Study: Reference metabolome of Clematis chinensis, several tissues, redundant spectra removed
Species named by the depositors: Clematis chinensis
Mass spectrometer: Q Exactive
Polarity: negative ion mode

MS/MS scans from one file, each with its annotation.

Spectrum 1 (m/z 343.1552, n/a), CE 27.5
133.030:3 C8H5O2-
145.030:4 C9H5O2-
162.032:3
177.019:3 C9H5O4-
189.020:15
190.027:17 C10H6O4-•
204.042:3
222.017:3
229.051:7 C13H9O4-
243.066:10 C14H11O4-
267.067:4
269.082:27 C16H13O4-
284.033:4
311.129:15 C19H19O4-
313.108:13 C18H17O5-
328.132:33 C19H20O5-•
329.135:3
343.155:100 precursor
Result: Ion C20H23O5-, likely [M-H]- of C20H24O5; structure open.

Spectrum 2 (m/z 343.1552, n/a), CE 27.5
172.053:2
176.012:3
187.077:4 C12H11O2-
190.027:3
199.076:2
200.048:5
204.007:11
205.013:3
206.022:2
215.072:7 C13H11O3-
231.066:8 C13H11O4-
243.067:17 C14H11O4-
259.061:100 C14H11O5-
260.065:8
311.129:2
328.132:46 C19H20O5-•
329.135:6
343.155:60 precursor
Result: Ion C20H23O5-, likely [M-H]- of C20H24O5; structure open.

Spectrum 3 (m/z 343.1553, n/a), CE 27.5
118.043:3
133.029:4 C8H5O2-
145.030:4 C9H5O2-
161.025:17 C9H5O3-
162.033:6 C9H6O3-•
175.041:3 C10H7O3-
189.020:10
190.027:26 C10H6O4-•
203.035:25 C11H7O4-
217.087:4 C13H13O3-
222.017:4
243.066:12 C14H11O4-
245.082:12 C14H13O4-
256.148:3
311.128:3 C19H19O4-
328.132:51 C19H20O5-•
329.135:6
343.155:100 precursor
Result: Ion C20H23O5-, likely [M-H]- of C20H24O5; structure open.

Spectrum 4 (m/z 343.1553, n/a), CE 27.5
133.030:3 C8H5O2-
145.030:5 C9H5O2-
162.032:3
177.020:3 C9H5O4-
189.020:15
190.027:17 C10H6O4-•
201.056:3 C12H9O3-
222.017:4
229.051:7 C13H9O4-
243.067:9 C14H11O4-
255.067:4 C15H11O4-
267.067:5
269.082:30 C16H13O4-
311.129:15 C19H19O4-
313.108:12 C18H17O5-
328.132:33 C19H20O5-•
329.136:4
343.155:100 precursor
Result: Ion C20H23O5-, likely [M-H]- of C20H24O5; structure open.

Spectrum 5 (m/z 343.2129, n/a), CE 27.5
57.034:2
59.014:24 C2H3O2-
69.035:2
71.050:4 C4H7O-
72.993:3
83.050:4
111.045:8 C6H7O2-
129.092:2
132.046:4
136.077:3
163.149:4
237.186:10 C15H25O2-
265.181:5 C16H25O3-
283.192:10 C16H27O4-
301.202:100 C16H29O5-
302.206:9
325.203:2
343.213:24 precursor
Result: Ion C18H31O6-, likely [M-H]- of C18H32O6; structure open.

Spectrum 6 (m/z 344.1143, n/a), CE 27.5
133.029:8 C8H5O2-
146.025:8
147.033:8
148.041:100 C8H6NO2-
149.044:4
209.061:12 C14H9O2-
218.046:5 C11H8NO4-
234.056:48 C15H8NO2-
235.061:6
236.072:5 C15H10NO2-
252.067:79 C15H10NO3-
253.070:7
262.051:10
280.062:82 C16H10NO4-
281.065:5
284.093:5 C16H14NO4-
294.078:9 C17H12NO4-
312.089:6 C17H14NO5-
Result: Ion formula probably C18H18NO6-.

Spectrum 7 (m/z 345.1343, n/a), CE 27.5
118.043:11 C8H6O-•
162.032:13 C9H6O3-•
190.027:40 C10H6O4-•
199.077:9 C13H11O2-
222.017:8
229.051:5 C13H9O4-
230.058:5
243.066:100 C14H11O4-
244.070:8
257.082:6 C15H13O4-
258.090:15 C15H14O4-•
269.082:5 C16H13O4-
289.145:5 C17H21O4-
313.108:19 C18H17O5-
317.140:5 C18H21O5-
327.124:54 C19H19O5-
328.127:7
345.134:11 precursor
Result: Ion C19H21O6-, likely [M-H]- of C19H22O6; structure open.

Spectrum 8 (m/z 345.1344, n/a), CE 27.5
118.043:9 C8H6O-•
132.022:3
134.037:2
145.030:1 C9H5O2-
162.032:9 C9H6O3-•
185.061:2 C12H9O2-
189.020:1
190.027:31 C10H6O4-•
191.034:3
199.076:4 C13H11O2-
222.018:6 C10H6O6-•
229.051:6 C13H9O4-
230.058:6 C13H10O4-•
243.066:5 C14H11O4-
287.092:8 C16H15O5-
315.124:6 C18H19O5-
327.123:2 C19H19O5-
345.134:100 precursor
Result: Ion C19H21O6-, likely [M-H]- of C19H22O6; structure open.

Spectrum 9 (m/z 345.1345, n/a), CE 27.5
118.043:12 C8H6O-•
123.081:5 C8H11O-
145.030:5 C9H5O2-
162.032:15 C9H6O3-•
189.019:13
190.027:52 C10H6O4-•
211.076:8 C14H11O2-
222.017:7
229.050:6 C13H9O4-
230.058:7
269.082:28 C16H13O4-
289.145:8 C17H21O4-
301.145:5 C18H21O4-
311.129:5
313.108:100 C18H17O5-
314.112:8
317.140:12 C18H21O5-
345.135:23 precursor
Result: Ion C19H21O6-, likely [M-H]- of C19H22O6; structure open.

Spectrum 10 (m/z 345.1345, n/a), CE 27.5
59.014:2 C2H3O2-
118.043:8 C8H6O-•
149.009:2 C4H5O6-
162.033:9 C9H6O3-•
189.019:5
190.027:33 C10H6O4-•
191.034:5 C10H7O4-
199.077:2 C13H11O2-
203.035:2 C11H7O4-
213.150:7
222.017:4 C10H6O6-•
229.050:3 C13H9O4-
230.058:4 C13H10O4-•
243.067:4 C14H11O4-
245.082:15 C14H13O4-
257.082:3 C15H13O4-
273.077:13 C15H13O5-
345.134:100 precursor
Result: Ion C19H21O6-, likely [M-H]- of C19H22O6; structure open.

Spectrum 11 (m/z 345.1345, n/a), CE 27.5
91.055:3 C7H7-
103.055:9 C8H7-
118.043:1
119.050:12 C8H7O-
132.022:1
147.045:29 C9H7O2-
148.049:1
162.033:2
163.040:3 C9H7O3-
190.027:5 C10H6O4-•
191.035:51 C10H7O4-
192.039:2
203.034:1
217.015:1
222.017:1
243.067:2
327.124:9 C19H19O5-
345.134:100 precursor
Result: Ion C19H21O6-, likely [M-H]- of C19H22O6; structure open.

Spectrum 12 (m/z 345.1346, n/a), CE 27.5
69.093:2
118.043:5 C8H6O-•
132.022:2
162.033:5 C9H6O3-•
190.027:20 C10H6O4-•
191.034:2
199.077:3 C13H11O2-
203.035:4 C11H7O4-
222.017:5 C10H6O6-•
229.051:3 C13H9O4-
230.058:3 C13H10O4-•
243.066:9 C14H11O4-
257.082:2 C15H13O4-
287.093:2 C16H15O5-
303.218:3
315.124:13 C18H19O5-
327.124:2 C19H19O5-
345.134:100 precursor
Result: Ion C19H21O6-, likely [M-H]- of C19H22O6; structure open.

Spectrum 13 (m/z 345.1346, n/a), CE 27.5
103.055:5 C8H7-
118.043:19 C8H6O-•
119.051:5 C8H7O-
132.022:3
134.037:5
136.017:4
147.045:13 C9H7O2-
151.040:5 C8H7O3-
162.032:17 C9H6O3-•
190.027:57 C10H6O4-•
191.035:34 C10H7O4-
203.035:2
222.017:9 C10H6O6-•
229.051:2 C13H9O4-
231.066:2
243.066:2 C14H11O4-
259.061:4 C14H11O5-
345.134:100 precursor
Result: Ion C19H21O6-, likely [M-H]- of C19H22O6; structure open.

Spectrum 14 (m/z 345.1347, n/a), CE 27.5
118.043:8 C8H6O-•
134.038:3
145.029:2 C9H5O2-
162.032:10 C9H6O3-•
185.061:2 C12H9O2-
189.019:5
190.027:36 C10H6O4-•
191.034:5
199.076:2 C13H11O2-
213.150:3
222.017:4 C10H6O6-•
229.051:5 C13H9O4-
230.058:4 C13H10O4-•
243.066:3 C14H11O4-
245.082:14 C14H13O4-
257.082:2 C15H13O4-
273.077:14 C15H13O5-
345.134:100 precursor
Result: Ion C19H21O6-, likely [M-H]- of C19H22O6; structure open.

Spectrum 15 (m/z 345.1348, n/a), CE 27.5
118.043:8
147.045:5 C9H7O2-
159.045:4 C10H7O2-
162.032:7
190.027:24 C10H6O4-•
191.035:13 C10H7O4-
199.077:3
203.035:85 C11H7O4-
204.038:5
222.017:4
229.050:4 C13H9O4-
230.058:4
243.067:5 C14H11O4-
245.046:3
246.053:4
315.088:4 C17H15O6-
327.124:4 C19H19O5-
345.135:100 precursor
Result: Ion C19H21O6-, likely [M-H]- of C19H22O6; structure open.

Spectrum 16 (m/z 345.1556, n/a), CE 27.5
55.019:1
59.014:11 C2H3O2-
71.014:9 C3H3O2-
73.030:2
85.030:2
89.025:4
101.025:7 C4H5O3-
113.024:4
119.035:1
121.102:5 C9H13-
161.046:2
183.103:100 C10H15O3-
184.107:5
207.103:1
345.155:3 precursor
Result: Ion C16H25O8-, likely [M-H]- of C16H26O8; structure open.

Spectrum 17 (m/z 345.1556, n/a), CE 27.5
59.014:24 C2H3O2-
72.993:1
84.993:1
87.009:12 C3H3O3-
103.004:9 C3H3O4-
112.988:18 C4HO4-
130.999:2
149.009:1
183.139:12 C11H19O2-
184.143:1
195.139:11 C12H19O2-
213.150:100 C12H21O3-
214.153:7
345.160:2
Result: Ion formula C16H25O8-; adduct and structure open.

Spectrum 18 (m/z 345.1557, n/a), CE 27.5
55.019:3
57.035:2
59.014:100 C2H3O2-
71.014:45 C3H3O2-
73.030:7 C3H5O2-
83.014:5 C4H3O2-
85.030:14 C4H5O2-
87.009:2
89.025:39 C3H5O3-
95.014:4 C5H3O2-
99.009:2
101.025:34 C4H5O3-
113.025:17 C5H5O3-
119.035:19 C4H7O4-
121.102:9 C9H13-
161.046:2
183.103:24 C10H15O3-
345.156:50 precursor
Result: Ion C16H25O8-, likely [M-H]- of C16H26O8; structure open.

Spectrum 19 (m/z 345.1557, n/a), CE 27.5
55.019:3
59.014:100 C2H3O2-
71.014:48 C3H3O2-
72.993:2
73.030:6 C3H5O2-
83.014:6 C4H3O2-
85.030:15 C4H5O2-
89.025:42 C3H5O3-
95.014:3
99.009:2
101.025:36 C4H5O3-
113.025:18 C5H5O3-
119.035:21 C4H7O4-
120.997:7
121.102:6 C9H13-
131.035:2
161.046:2
345.156:50 precursor
Result: Ion C16H25O8-, likely [M-H]- of C16H26O8; structure open.

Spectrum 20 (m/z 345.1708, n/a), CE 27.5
161.024:2
171.081:2
187.077:3
189.020:5
190.027:5
199.076:6 C13H11O2-
201.019:2
203.035:2
215.071:2
243.066:83 C14H11O4-
244.070:9
257.082:4 C15H13O4-
287.093:4 C16H15O5-
313.144:3
329.140:1
330.147:34 C19H22O5-•
331.150:5
345.171:100 precursor
Result: Ion C20H25O5-, likely [M-H]- of C20H26O5; structure open.

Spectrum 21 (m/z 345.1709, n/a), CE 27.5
107.050:2
155.086:3
162.032:2
171.082:3
187.077:2
189.019:3
190.027:3
199.076:9 C13H11O2-
215.071:3
217.087:4 C13H13O3-
243.066:100 C14H11O4-
244.070:10
312.137:41 C19H20O4-•
313.141:4
327.160:90 C20H23O4-
328.164:10
330.143:3
345.171:23 precursor
Result: Ion C20H25O5-, likely [M-H]- of C20H26O5; structure open.

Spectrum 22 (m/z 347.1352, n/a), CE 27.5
55.019:6 C3H3O-
57.034:2
59.014:10 C2H3O2-
71.014:6 C3H3O2-
73.030:4 C3H5O2-
75.009:6 C2H3O3-
85.030:3
89.025:4 C3H5O3-
101.024:4
129.020:3
137.097:7 C9H13O-
147.030:10 C5H7O5-
155.108:100 C9H15O2-
156.111:5
185.118:3
199.098:67 C10H15O4-
200.101:3
347.135:22 precursor
Result: Ion C15H23O9-, likely [M-H]- of C15H24O9; structure open.

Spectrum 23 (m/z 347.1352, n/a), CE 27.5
59.014:7 C2H3O2-
71.014:5 C3H3O2-
73.030:6 C3H5O2-
85.030:2
87.009:4
89.025:2
101.025:2
113.025:2
137.098:7 C9H13O-
147.030:2
155.108:100 C9H15O2-
156.111:5
160.041:2
167.109:2
185.118:2
199.098:74 C10H15O4-
200.101:4
347.132:7 precursor
Result: Ion formula C15H23O9-; adduct and structure open.

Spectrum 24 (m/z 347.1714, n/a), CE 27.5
59.014:72 C2H3O2-
71.014:29 C3H3O2-
72.993:6 C2HO3-
85.030:7 C4H5O2-
87.009:3
89.024:27 C3H5O3-
95.014:3
101.025:20 C4H5O3-
113.025:9 C5H5O3-
119.035:13 C4H7O4-
131.035:2
139.113:6 C9H15O-
167.108:100 C10H15O2-
168.111:5
185.118:22 C10H17O3-
206.058:2
215.166:5 C12H23O3-
347.171:89 precursor
Result: Ion C16H27O8-, likely [M-H]- of C16H28O8; structure open.

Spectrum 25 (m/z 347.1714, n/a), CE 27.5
55.019:2 C3H3O-
57.034:1 C3H5O-
59.014:21 C2H3O2-
71.014:11 C3H3O2-
73.029:5 C3H5O2-
83.014:3 C4H3O2-
85.030:7 C4H5O2-
86.001:1
87.009:1
89.025:3 C3H5O3-
95.014:1 C5H3O2-
99.009:1 C4H3O3-
101.025:9 C4H5O3-
113.025:4 C5H5O3-
119.035:1 C4H7O4-
167.108:1 C10H15O2-
185.118:6 C10H17O3-
347.171:100 precursor
Result: Ion C16H27O8-, likely [M-H]- of C16H28O8; structure open.

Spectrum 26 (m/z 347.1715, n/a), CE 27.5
59.014:100 C2H3O2-
60.017:2
71.014:59 C3H3O2-
73.030:2
83.014:2
85.030:9 C4H5O2-
87.009:2
89.025:63 C3H5O3-
95.014:4 C5H3O2-
101.025:28 C4H5O3-
113.025:20 C5H5O3-
119.035:25 C4H7O4-
131.035:2
143.035:4
161.046:2
167.108:9 C10H15O2-
179.056:6 C6H11O6-
347.174:5 precursor
Result: Ion C16H27O8-, likely [M-H]- of C16H28O8; structure open.

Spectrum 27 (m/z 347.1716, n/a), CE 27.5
59.014:94 C2H3O2-
71.014:92 C3H3O2-
73.030:64 C3H5O2-
85.030:37 C4H5O2-
87.009:19 C3H3O3-
89.025:31 C3H5O3-
97.066:67 C6H9O-
101.025:49 C4H5O3-
113.025:36 C5H5O3-
115.077:100 C6H11O2-
119.035:14 C4H7O4-
149.009:17 C4H5O6-
161.046:36 C6H9O5-
167.108:19 C10H15O2-
169.124:14 C10H17O2-
171.139:14 C10H19O2-
185.119:29 C10H17O3-
215.129:94 C11H19O4-
Result: Ion formula C16H27O8-; adduct and structure open.

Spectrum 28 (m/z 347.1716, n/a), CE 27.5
55.019:8 C3H3O-
57.035:4 C3H5O-
59.014:58 C2H3O2-
71.014:41 C3H3O2-
73.030:17 C3H5O2-
83.014:12 C4H3O2-
85.030:23 C4H5O2-
89.025:10 C3H5O3-
99.009:7 C4H3O3-
101.025:50 C4H5O3-
113.025:17 C5H5O3-
155.108:9 C9H15O2-
161.046:8 C6H9O5-
167.108:7 C10H15O2-
185.118:7 C10H17O3-
199.098:5 C10H15O4-
303.181:4 C15H27O6-
347.171:100 precursor
Result: Ion C16H27O8-, likely [M-H]- of C16H28O8; structure open.

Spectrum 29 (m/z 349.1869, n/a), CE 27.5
57.034:3
59.014:100 C2H3O2-
61.988:5
71.014:58 C3H3O2-
73.030:7 C3H5O2-
83.014:3
85.030:13 C4H5O2-
87.009:3
89.025:63 C3H5O3-
95.014:3
101.025:30 C4H5O3-
113.025:23 C5H5O3-
119.035:21 C4H7O4-
143.035:4
151.040:3
161.046:8 C6H9O5-
179.056:6 C6H11O6-
349.187:11 precursor
Result: Ion C16H29O8-, likely [M-H]- of C16H30O8; structure open.
